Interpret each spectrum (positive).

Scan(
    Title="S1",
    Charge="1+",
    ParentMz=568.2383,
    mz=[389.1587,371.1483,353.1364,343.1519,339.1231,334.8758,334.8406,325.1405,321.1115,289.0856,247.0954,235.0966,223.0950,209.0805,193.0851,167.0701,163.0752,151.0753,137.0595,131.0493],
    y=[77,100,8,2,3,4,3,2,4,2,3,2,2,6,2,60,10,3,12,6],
    label=["C21H25O7+","C21H23O6+","","","","","","","","","","","","C11H13O4+","","C9H11O3+","C10H11O2+","","C8H9O2+","C9H7O+"]
)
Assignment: Likely formula C27H34O12 ([M+NH4]+, ion C27H38NO12+). Class: Lignan glycosides. It comes off at 5.0 min.

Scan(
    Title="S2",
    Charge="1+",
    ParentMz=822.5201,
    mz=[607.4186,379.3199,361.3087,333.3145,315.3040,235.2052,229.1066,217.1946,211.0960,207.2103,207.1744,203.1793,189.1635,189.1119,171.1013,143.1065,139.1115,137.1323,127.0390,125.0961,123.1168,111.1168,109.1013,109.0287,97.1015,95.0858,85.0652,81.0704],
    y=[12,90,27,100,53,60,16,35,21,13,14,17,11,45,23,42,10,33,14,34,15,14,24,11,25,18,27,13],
    label=["","C24H43O3+","C24H41O2+","C23H41O+","C23H39+","C16H27O+","C11H17O5+","C16H25+","C11H15O4+","C15H27+","C14H23O+","C15H23+","C14H21+","C9H17O4+","C9H15O3+","C8H15O2+","C9H15O+","C10H17+","C6H7O3+","C8H13O+","C9H15+","C8H15+","C8H13+","C6H5O2+","C7H13+","C7H11+","C5H9O+","C6H9+"]
)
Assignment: Likely formula C41H72O15 ([M+NH4]+, ion C41H76NO15+). Class: Prenol lipids. It comes off at 8.2 min.

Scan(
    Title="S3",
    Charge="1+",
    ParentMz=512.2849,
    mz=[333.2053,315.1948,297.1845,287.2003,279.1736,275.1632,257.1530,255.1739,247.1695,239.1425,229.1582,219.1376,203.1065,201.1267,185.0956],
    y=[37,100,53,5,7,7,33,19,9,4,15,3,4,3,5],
    label=["C20H29O4+","C20H27O3+","","C19H27O2+","C20H23O+","C17H23O3+","C17H21O2+","C18H23O+","C16H23O2+","","C16H21O+","","","","C13H13O+"]
)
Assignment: Likely formula C26H38O9 ([M+NH4]+, ion C26H42NO9+). It comes off at 5.2 min.

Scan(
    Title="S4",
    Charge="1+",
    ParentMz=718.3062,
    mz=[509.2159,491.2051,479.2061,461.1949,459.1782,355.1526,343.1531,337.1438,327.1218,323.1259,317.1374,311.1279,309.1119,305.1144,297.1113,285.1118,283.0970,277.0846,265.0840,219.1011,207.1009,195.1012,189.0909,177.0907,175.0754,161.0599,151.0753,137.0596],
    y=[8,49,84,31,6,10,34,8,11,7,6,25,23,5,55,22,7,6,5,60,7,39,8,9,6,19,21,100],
    label=["C29H33O8+","C29H31O7+","C28H31O7+","C28H29O6+","","C21H23O5+","C20H23O5+","C21H21O4+","C19H19O5+","","C18H21O5+","C19H19O4+","C19H17O4+","","C18H17O4+","C17H17O4+","C17H15O4+","","","C13H15O3+","C12H15O3+","C11H15O3+","C12H13O2+","C11H13O2+","C11H11O2+","C10H9O2+","C9H11O2+","C8H9O2+"]
)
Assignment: Likely formula C36H44O14 ([M+NH4]+, ion C36H48NO14+). It comes off at 4.9 min.

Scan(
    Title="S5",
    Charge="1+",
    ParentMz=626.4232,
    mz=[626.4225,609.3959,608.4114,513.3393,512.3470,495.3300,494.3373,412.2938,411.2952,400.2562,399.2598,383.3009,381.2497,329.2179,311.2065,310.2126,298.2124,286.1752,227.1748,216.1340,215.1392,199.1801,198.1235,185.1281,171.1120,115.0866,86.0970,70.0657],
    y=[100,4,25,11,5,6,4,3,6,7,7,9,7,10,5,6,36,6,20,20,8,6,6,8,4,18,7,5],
    label=["C30H56N7O7+ precursor","C30H53N6O7+","C30H54N7O6+","C24H45N6O6+","","","","","","C18H34N5O5+","C19H35N4O5+","C20H39N4O3+","C19H33N4O4+","C15H29N4O4+","","C16H28N3O3+","C15H28N3O3+","","C12H23N2O2+","C9H18N3O3+","C10H19N2O3+","C11H23N2O+","C9H16N3O2+","C9H17N2O2+","","C5H11N2O+","C5H12N+","C4H8N+"]
)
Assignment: Likely formula C30H55N7O7 ([M+H]+, ion C30H56N7O7+). It comes off at 5.2 min.

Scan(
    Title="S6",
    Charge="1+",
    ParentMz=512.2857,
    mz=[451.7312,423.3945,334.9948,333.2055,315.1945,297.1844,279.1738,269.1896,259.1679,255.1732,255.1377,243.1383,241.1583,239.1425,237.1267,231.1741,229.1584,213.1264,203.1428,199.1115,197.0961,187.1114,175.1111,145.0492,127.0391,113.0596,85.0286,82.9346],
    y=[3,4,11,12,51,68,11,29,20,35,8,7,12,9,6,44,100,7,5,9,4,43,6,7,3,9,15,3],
    label=["","","","C20H29O4+","C20H27O3+","","C20H23O+","C19H25O+","","","C17H19O2+","C16H19O2+","C17H21O+","C17H19O+","C17H17O+","C16H23O+","C16H21O+","","C14H19O+","C14H15O+","C14H13O+","C13H15O+","C12H15O+","C6H9O4+","","C6H9O2+","C4H5O2+",""]
)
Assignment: Likely formula C26H38O9 ([M+NH4]+, ion C26H42NO9+). It comes off at 5.9 min.

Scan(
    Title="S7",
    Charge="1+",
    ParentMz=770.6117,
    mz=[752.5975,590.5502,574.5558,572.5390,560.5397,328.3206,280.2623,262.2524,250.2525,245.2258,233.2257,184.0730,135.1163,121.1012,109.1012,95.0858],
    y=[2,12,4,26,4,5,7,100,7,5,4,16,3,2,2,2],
    label=["","C38H72NO3+","","C38H70NO2+","C37H70NO2+","C20H42NO2+","C18H34NO+","C18H32N+","C17H32N+","C18H29+","C17H29+","C9H12O4+•","","","",""]
)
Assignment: Lipid HexCer 38:2;O3 (C44H83NO9, [M+H]+); chains and positions are not fixed. It comes off at 7.5 min.

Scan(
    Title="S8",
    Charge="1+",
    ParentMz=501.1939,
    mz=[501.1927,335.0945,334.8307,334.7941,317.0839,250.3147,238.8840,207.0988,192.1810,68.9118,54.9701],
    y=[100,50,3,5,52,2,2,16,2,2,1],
    label=["C21H34NaO12+ precursor","C11H20NaO10+","","","C11H18NaO9+","","","C10H16NaO3+","","",""]
)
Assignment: Ion formula C21H34NaO12+; adduct and structure open. It comes off at 4.4 min.

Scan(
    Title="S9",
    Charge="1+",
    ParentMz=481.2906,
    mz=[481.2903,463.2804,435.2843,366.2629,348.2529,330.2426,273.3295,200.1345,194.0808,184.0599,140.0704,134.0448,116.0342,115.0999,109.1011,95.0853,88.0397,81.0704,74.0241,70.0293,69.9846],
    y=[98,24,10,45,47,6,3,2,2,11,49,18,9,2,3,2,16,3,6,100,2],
    label=["C25H41N2O7+ precursor","C25H39N2O6+","C24H39N2O5+","C21H36NO4+","C21H34NO3+","C21H32NO2+","","","","C8H10NO4+","C7H10NO2+","C4H8NO4+","C4H6NO3+","","","","C3H6NO2+","","C2H4NO2+","C3H4NO+",""]
)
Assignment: Ion formula C25H41N2O7+; adduct and structure open. Class: Carboxylic acids and derivatives. It comes off at 7.3 min.

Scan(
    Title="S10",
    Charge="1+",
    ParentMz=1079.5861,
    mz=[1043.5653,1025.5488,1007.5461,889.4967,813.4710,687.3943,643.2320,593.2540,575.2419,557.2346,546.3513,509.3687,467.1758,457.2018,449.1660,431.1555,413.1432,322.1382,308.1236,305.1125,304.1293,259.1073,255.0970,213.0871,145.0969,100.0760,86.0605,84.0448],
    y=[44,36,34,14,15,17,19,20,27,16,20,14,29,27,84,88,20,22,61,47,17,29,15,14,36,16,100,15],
    label=["C51H79N8O15+","","","","","","","","","","","","","","","","","","C14H18N3O5+","C15H17N2O5+","","C14H15N2O3+","C11H15N2O5+","C9H13N2O4+","C6H13N2O2+","C5H10NO+","C4H8NO+","C4H6NO+"]
)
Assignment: [M+H]+ of C51H82N8O17. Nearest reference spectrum Pneumocandin A0, CCC(C)CC(C)CCCCCCCCC(=O)NC1CC(O)C(O)NC(=O)C2C(O)C(C)CN2C(=O)C(C(O)CC(N)=O)NC(=O)C(C(O)C(O)c2ccc(O)cc2)NC(=O)C2CC(O)CN2C(=O)C(C(C)O)NC1=O; the fit is partial, so an isomer is as likely. Chain, branch and double-bond positions are not determined. Compound class: Organic acids and derivatives / Carboxylic acids and derivatives. It comes off at 7.3 min.

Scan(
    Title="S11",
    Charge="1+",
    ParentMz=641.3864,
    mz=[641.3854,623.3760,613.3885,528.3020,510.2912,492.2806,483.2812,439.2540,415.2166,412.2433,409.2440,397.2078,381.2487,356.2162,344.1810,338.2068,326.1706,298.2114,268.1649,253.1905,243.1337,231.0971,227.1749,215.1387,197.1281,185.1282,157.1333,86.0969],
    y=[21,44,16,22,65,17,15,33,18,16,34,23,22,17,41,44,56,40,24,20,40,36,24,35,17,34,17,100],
    label=["C30H53N6O9+ precursor","C30H51N6O8+","","C24H42N5O8+","C24H40N5O7+","C24H38N5O6+","C23H39N4O7+","C21H35N4O6+","C13H31N6O9+","","","C18H29N4O6+","","","C15H26N3O6+","C17H28N3O4+","C15H24N3O5+","","C13H22N3O3+","C14H25N2O2+","C11H19N2O4+","C9H15N2O5+","C12H23N2O2+","C10H19N2O3+","C10H17N2O2+","C9H17N2O2+","C8H17N2O+","C5H12N+"]
)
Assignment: Likely formula C30H52N6O9 ([M+H]+, ion C30H53N6O9+). Class: Carboxylic acids and derivatives. It comes off at 6.2 min.

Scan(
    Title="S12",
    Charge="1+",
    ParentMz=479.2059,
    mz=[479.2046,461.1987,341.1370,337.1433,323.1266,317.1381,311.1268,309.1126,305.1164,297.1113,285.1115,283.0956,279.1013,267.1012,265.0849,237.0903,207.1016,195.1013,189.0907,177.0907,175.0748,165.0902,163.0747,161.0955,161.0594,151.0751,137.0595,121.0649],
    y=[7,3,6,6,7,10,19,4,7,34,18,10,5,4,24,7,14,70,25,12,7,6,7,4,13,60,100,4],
    label=["C28H31O7+ precursor","","C20H21O5+","C21H21O4+","C20H19O4+","C18H21O5+","C19H19O4+","","C20H17O3+","C18H17O4+","C17H17O4+","C17H15O4+","C18H15O3+","","C17H13O3+","C16H13O2+","C12H15O3+","C11H15O3+","C12H13O2+","C11H13O2+","C11H11O2+","C10H13O2+","C10H11O2+","","C10H9O2+","C9H11O2+","C8H9O2+",""]
)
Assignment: Tentative composition C28H31O7+. It comes off at 4.9 min.

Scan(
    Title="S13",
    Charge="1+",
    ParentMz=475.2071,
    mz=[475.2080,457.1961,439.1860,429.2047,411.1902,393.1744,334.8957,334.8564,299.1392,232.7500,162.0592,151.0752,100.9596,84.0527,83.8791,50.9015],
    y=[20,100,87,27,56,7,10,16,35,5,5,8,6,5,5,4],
    label=["C24H31N2O8+ precursor","C24H29N2O7+","C24H27N2O6+","C23H29N2O6+","C23H27N2O5+","","","","C17H19N2O3+","","","C9H11O2+","","","",""]
)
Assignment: Ion formula C24H31N2O8+; adduct and structure open. It comes off at 5.0 min.

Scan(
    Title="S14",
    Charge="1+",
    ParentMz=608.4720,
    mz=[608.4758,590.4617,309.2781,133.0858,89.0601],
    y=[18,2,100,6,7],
    label=["C32H66NO9+ precursor","","C20H37O2+","",""]
)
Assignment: Likely formula C32H62O9 ([M+NH4]+, ion C32H66NO9+). It comes off at 8.1 min.
Structure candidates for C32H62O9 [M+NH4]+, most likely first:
  CCCCCCCCC=CCCCCCCCC(=O)OCCOCCOCCOCCOCCOCCOCCO (in silico) 0.21
  not listed 0.79

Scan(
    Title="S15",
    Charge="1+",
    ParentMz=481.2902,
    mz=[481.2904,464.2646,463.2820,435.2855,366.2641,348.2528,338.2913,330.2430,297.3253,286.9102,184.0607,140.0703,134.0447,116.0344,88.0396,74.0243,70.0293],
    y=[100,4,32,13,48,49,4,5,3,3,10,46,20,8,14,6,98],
    label=["C25H41N2O7+ precursor","","C25H39N2O6+","C24H39N2O5+","C21H36NO4+","C21H34NO3+","","C21H32NO2+","","","C8H10NO4+","C7H10NO2+","C4H8NO4+","C4H6NO3+","C3H6NO2+","C2H4NO2+","C3H4NO+"]
)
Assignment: Likely formula C25H40N2O7 ([M+H]+, ion C25H41N2O7+). Class: Carboxylic acids and derivatives. It comes off at 8.5 min.

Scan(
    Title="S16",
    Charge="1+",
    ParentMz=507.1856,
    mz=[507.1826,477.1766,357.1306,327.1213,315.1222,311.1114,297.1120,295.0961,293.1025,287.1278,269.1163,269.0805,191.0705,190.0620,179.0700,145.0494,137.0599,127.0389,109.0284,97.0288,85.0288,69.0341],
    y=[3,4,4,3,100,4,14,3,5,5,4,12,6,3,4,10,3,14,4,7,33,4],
    label=["C25H31O11+ precursor","","","","C18H19O5+","C15H19O7+","C18H17O4+","","C15H17O6+","C17H19O4+","C17H17O3+","C16H13O4+","C11H11O3+","","C10H11O3+","C6H9O4+","","C6H7O3+","C6H5O2+","C5H5O2+","C4H5O2+","C4H5O+"]
)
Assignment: Ion formula C25H31O11+; adduct and structure open. It comes off at 4.4 min.

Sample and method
Sample origin: Thuja occidentalis
MS platform: Orbitrap Fusion
Material: stem
Setting: botanical garden, adult live plants
Data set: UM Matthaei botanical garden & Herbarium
